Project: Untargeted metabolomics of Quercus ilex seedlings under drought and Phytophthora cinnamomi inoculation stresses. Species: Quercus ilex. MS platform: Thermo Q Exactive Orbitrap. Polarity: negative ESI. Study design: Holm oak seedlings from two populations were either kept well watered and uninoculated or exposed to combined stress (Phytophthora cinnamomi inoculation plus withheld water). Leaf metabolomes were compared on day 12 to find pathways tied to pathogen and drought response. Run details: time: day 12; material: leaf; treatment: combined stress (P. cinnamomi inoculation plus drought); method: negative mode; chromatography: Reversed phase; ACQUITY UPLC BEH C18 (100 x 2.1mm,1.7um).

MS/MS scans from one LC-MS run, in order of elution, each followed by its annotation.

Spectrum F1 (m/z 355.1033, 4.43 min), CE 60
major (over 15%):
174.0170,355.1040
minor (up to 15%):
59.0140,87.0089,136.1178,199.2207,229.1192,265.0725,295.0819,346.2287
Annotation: Likely formula C16H20O9 ([M-H]-, ion C16H19O9-). Estimated probability 0.76.
Fragment ions: 59.0140 C2H3O2-; 87.0089 C3H3O3-; 174.0170 C6H6O6-•; 265.0725 C13H13O6- (loss of C3H6O3); 295.0819 C14H15O7- (loss of C2H4O2); 355.1040 C16H19O9- precursor

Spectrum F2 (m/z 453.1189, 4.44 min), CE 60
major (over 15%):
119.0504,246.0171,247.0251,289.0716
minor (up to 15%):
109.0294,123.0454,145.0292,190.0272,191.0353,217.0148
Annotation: Likely formula C24H22O9 ([M-H]-, ion C24H21O9-). Estimated probability 0.83.
Fragment ions: 109.0294 C6H5O2-; 119.0504 C8H7O-; 123.0454 C7H7O2-; 145.0292 C9H5O2-; 190.0272 C10H6O4-•; 191.0353 C10H7O4-; 247.0251 C12H7O6-; 289.0716 C15H13O6-

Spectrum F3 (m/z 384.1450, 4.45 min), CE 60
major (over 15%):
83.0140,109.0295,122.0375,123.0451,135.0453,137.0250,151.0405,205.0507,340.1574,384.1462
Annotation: Likely formula C21H23NO6 ([M-H]-, ion C21H22NO6-). Estimated probability 0.87.
Fragment ions: 83.0140 C4H3O2-; 109.0295 C6H5O2-; 122.0375 C7H6O2-•; 123.0451 C7H7O2-; 135.0453 C8H7O2-; 137.0250 C7H5O3-; 151.0405 C8H7O3-; 205.0507 C11H9O4-; 384.1462 C21H22NO6- precursor

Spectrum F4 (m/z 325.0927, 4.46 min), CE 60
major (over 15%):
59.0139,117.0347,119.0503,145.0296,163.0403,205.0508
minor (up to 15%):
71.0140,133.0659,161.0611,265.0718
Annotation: Composition C15H17O8-; not identified further. Likely class: Cinnamic acids and derivatives. Estimated probability 1.00.
Fragment ions: 59.0139 C2H3O2-; 71.0140 C3H3O2-; 117.0347 C8H5O-; 119.0503 C8H7O-; 133.0659 C9H9O-; 145.0296 C9H5O2-; 161.0611 C10H9O2-; 163.0403 C9H7O3-; 205.0508 C11H9O4-; 265.0718 C13H13O6- (loss of C2H4O2)

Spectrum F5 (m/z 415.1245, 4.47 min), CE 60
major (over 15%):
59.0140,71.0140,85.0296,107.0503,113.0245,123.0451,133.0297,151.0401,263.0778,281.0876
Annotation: Composition C18H23O11-; not identified further. Estimated probability 0.99.
Fragment ions: 59.0140 C2H3O2-; 71.0140 C3H3O2-; 85.0296 C4H5O2-; 107.0503 C7H7O-; 113.0245 C5H5O3-; 123.0451 C7H7O2-; 133.0297 C8H5O2-; 151.0401 C8H7O3-; 263.0778 C10H15O8-; 281.0876 C10H17O9-

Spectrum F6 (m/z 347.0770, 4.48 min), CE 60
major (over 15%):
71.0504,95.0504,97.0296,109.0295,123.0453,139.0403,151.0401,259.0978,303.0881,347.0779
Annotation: Composition C17H15O8-; not identified further. Likely class: Flavonoids. Estimated probability 1.00.
Fragment ions: 71.0504 C4H7O-; 95.0504 C6H7O-; 97.0296 C5H5O2-; 109.0295 C6H5O2-; 123.0453 C7H7O2-; 139.0403 C7H7O3-; 151.0401 C8H7O3-; 259.0978 C15H15O4- (loss of C2O4); 303.0881 C16H15O6- (loss of CO2); 347.0779 C17H15O8- precursor

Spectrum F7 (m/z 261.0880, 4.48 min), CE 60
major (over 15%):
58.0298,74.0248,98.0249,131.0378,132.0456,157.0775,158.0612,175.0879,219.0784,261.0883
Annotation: Composition C13H13N2O4-; not identified further. Likely class: Carboxylic acids and derivatives. Estimated probability 1.00.
Fragment ions: 58.0298 C2H4NO-; 74.0248 C2H4NO2-; 98.0249 C4H4NO2-; 131.0378 C8H5NO-•; 132.0456 C8H6NO-; 157.0775 C10H9N2-; 158.0612 C10H8NO-; 175.0879 C10H11N2O- (loss of C3H2O3); 219.0784 C11H11N2O3- (loss of C2H2O); 261.0883 C13H13N2O4- precursor

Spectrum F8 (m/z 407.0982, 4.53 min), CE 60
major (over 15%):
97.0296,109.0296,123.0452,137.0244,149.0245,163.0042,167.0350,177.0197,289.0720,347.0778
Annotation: Composition C19H19O10-; not identified further. Estimated probability 1.00.
Fragment ions: 97.0296 C5H5O2-; 109.0296 C6H5O2-; 123.0452 C7H7O2-; 137.0244 C7H5O3-; 149.0245 C8H5O3-; 167.0350 C8H7O4-; 177.0197 C9H5O4-; 289.0720 C15H13O6-; 347.0778 C17H15O8- (loss of C2H4O2)

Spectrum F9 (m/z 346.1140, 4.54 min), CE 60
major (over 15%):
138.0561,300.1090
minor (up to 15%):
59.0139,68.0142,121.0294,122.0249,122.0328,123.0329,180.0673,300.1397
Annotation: Composition C14H20NO9-; not identified further. Estimated probability 1.00.
Fragment ions: 123.0329 C6H5NO2-•; 138.0561 C7H8NO2-; 180.0673 C9H10NO3-; 300.1090 C13H18NO7- (loss of CH2O2)

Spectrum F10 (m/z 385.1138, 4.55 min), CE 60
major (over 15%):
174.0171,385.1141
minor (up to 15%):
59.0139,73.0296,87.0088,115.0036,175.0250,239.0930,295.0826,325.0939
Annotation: Composition C17H21O10-; not identified further. Estimated probability 0.95.
Fragment ions: 59.0139 C2H3O2-; 73.0296 C3H5O2-; 87.0088 C3H3O3-; 115.0036 C4H3O4-; 174.0171 C6H6O6-•; 175.0250 C6H7O6-; 239.0930 C12H15O5-; 295.0826 C14H15O7- (loss of C3H6O3); 325.0939 C15H17O8- (loss of C2H4O2); 385.1141 C17H21O10- precursor

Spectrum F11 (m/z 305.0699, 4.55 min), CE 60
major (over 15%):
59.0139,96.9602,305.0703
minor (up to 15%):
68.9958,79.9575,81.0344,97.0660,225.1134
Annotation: Likely formula C12H18O7S ([M-H]-, ion C12H17O7S-). Estimated probability 1.00.
Fragment ions: 59.0139 C2H3O2-; 96.9602 HO4S-; 97.0660 C6H9O-; 225.1134 C12H17O4- (loss of SO3); 305.0703 C12H17O7S- precursor
Structure candidates for C12H18O7S [M-H]-, most likely first: Sulfo jasmonate, O=C(O)CC1CCC(=O)C1CC=CCCOS(=O)(=O)O (0.30); CC(C=CCC1C(=O)CCC1CC(=O)O)OS(=O)(=O)O (0.07); other (0.63)

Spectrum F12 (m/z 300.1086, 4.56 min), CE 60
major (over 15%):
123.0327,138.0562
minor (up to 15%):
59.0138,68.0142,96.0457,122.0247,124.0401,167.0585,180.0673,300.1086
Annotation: Composition C13H18NO7-; not identified further. Estimated probability 1.00. May be an in-source fragment of F9.
Fragment ions: 68.0142 C3H2NO-; 122.0247 C6H4NO2-; 123.0327 C6H5NO2-•; 138.0562 C7H8NO2-; 180.0673 C9H10NO3-; 300.1086 C13H18NO7- precursor

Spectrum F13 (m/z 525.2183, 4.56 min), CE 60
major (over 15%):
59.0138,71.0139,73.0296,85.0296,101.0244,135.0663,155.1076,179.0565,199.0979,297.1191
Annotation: Composition C22H37O14-; not identified further. Estimated probability 0.95.
Fragment ions: 59.0138 C2H3O2-; 71.0139 C3H3O2-; 73.0296 C3H5O2-; 85.0296 C4H5O2-; 101.0244 C4H5O3-; 135.0663 C5H11O4-; 155.1076 C9H15O2-; 179.0565 C6H11O6-; 199.0979 C10H15O4-; 297.1191 C11H21O9-

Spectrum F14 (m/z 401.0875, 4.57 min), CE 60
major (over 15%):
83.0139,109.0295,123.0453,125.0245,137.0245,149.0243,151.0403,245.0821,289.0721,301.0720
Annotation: Likely formula C20H18O9 ([M-H]-, ion C20H17O9-). Likely class: Flavonoids. Estimated probability 0.87.
Fragment ions: 83.0139 C4H3O2-; 109.0295 C6H5O2-; 123.0453 C7H7O2-; 125.0245 C6H5O3-; 137.0245 C7H5O3-; 149.0243 C8H5O3-; 151.0403 C8H7O3-; 245.0821 C14H13O4-; 289.0721 C15H13O6-; 301.0720 C16H13O6-

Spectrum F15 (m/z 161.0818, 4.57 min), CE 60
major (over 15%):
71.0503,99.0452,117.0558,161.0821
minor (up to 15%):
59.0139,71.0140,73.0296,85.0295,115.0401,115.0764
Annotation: Composition C7H13O4-; not identified further. Estimated probability 1.00.
Fragment ions: 59.0139 C2H3O2-; 71.0140 C3H3O2- (loss of C4H10O2); 71.0503 C4H7O- (loss of C3H6O3); 73.0296 C3H5O2- (loss of C4H8O2); 85.0295 C4H5O2- (loss of C3H8O2); 99.0452 C5H7O2- (loss of C2H6O2); 115.0401 C5H7O3- (loss of C2H6O); 115.0764 C6H11O2- (loss of CH2O2); 117.0558 C5H9O3- (loss of C2H4O); 161.0821 C7H13O4- precursor

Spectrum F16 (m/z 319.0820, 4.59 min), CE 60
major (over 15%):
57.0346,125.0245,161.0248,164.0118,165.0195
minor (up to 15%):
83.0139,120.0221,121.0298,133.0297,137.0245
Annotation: Likely formula C16H16O7 ([M-H]-, ion C16H15O7-). Estimated probability 0.99.
Fragment ions: 57.0346 C3H5O-; 83.0139 C4H3O2-; 121.0298 C7H5O2-; 125.0245 C6H5O3-; 133.0297 C8H5O2-; 137.0245 C7H5O3-; 161.0248 C9H5O3-; 165.0195 C8H5O4-
Structure candidates for C16H16O7 [M-H]-, most likely first: COC1(O)Cc2c(O)cc(O)cc2OC1c1ccc(O)c(O)c1 (0.19); COC1(c2ccc(O)c(O)c2)Oc2cc(O)cc(O)c2CC1O (0.17); COC1(O)c2ccc(O)cc2OC(c2ccc(O)c(O)c2)C1O (0.04); other (0.60)

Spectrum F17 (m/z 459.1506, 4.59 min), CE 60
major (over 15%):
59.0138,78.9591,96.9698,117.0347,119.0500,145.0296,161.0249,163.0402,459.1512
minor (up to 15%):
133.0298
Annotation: Likely formula C20H28O12 ([M-H]-, ion C20H27O12-). Likely class: Fatty Acyls. Estimated probability 0.98.
Fragment ions: 59.0138 C2H3O2-; 117.0347 C8H5O-; 119.0500 C8H7O-; 133.0298 C8H5O2-; 145.0296 C9H5O2-; 161.0249 C9H5O3-; 163.0402 C9H7O3-; 459.1512 C20H27O12- precursor
Structure candidates for C20H28O12 [M-H]-, most likely first: O=C(C=Cc1ccc(O)cc1)OCC1OC(OCC(O)C(O)C(O)CO)C(O)C(O)C1O (in silico) (0.22); other (0.78)

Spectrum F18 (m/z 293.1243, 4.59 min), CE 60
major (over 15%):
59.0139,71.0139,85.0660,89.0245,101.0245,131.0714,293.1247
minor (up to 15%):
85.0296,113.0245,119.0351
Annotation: Composition C12H21O8-; not identified further. Estimated probability 1.00.
Fragment ions: 59.0139 C2H3O2-; 71.0139 C3H3O2-; 85.0296 C4H5O2-; 85.0660 C5H9O-; 89.0245 C3H5O3-; 101.0245 C4H5O3-; 113.0245 C5H5O3-; 119.0351 C4H7O4-; 131.0714 C6H11O3-; 293.1247 C12H21O8- precursor

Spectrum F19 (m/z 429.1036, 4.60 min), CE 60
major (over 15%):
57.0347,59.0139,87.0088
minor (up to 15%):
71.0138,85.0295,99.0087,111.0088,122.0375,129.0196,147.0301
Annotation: Composition C18H21O12-; not identified further. Estimated probability 0.96.
Fragment ions: 57.0347 C3H5O-; 59.0139 C2H3O2-; 71.0138 C3H3O2-; 85.0295 C4H5O2-; 87.0088 C3H3O3-; 99.0087 C4H3O3-; 111.0088 C5H3O3-; 129.0196 C5H5O4-; 147.0301 C5H7O5-

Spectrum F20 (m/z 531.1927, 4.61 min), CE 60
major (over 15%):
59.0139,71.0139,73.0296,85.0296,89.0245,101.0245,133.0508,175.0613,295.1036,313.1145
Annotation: Composition C20H35O16-; not identified further. Estimated probability 1.00.
Fragment ions: 59.0139 C2H3O2-; 71.0139 C3H3O2-; 73.0296 C3H5O2-; 85.0296 C4H5O2-; 89.0245 C3H5O3-; 101.0245 C4H5O3-; 133.0508 C5H9O4-; 175.0613 C7H11O5-; 295.1036 C11H19O9-; 313.1145 C11H21O10-
